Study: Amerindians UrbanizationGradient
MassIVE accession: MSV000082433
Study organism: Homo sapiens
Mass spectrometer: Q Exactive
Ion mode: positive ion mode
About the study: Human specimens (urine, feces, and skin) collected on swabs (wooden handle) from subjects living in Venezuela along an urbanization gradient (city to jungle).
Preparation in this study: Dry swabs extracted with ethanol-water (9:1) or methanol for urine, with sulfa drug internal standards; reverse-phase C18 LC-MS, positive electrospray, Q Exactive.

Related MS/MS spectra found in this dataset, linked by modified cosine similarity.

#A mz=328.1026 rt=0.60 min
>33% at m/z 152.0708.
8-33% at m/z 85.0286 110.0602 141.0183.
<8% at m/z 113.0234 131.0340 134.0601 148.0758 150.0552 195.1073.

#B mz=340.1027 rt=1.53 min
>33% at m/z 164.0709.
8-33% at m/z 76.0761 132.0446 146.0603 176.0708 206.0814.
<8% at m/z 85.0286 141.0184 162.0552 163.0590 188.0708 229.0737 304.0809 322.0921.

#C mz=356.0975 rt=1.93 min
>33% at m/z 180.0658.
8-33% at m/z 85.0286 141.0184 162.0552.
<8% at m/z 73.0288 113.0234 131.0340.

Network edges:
C = A +CO (27.9949)
B = A +C (12.0002)

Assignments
A: C14H17NO8, [M+H]+: Acetaminophen glucuronide or an isomer (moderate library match). CC(O)=Nc1ccc(OC2OC(C(=O)O)C(O)C(O)C2O)cc1
C: Ion formula C15H18NO9+; adduct and structure open. Likely class: Organooxygen compounds.
B: Ion formula C15H18NO8+; adduct and structure open. Confidence 1.00.
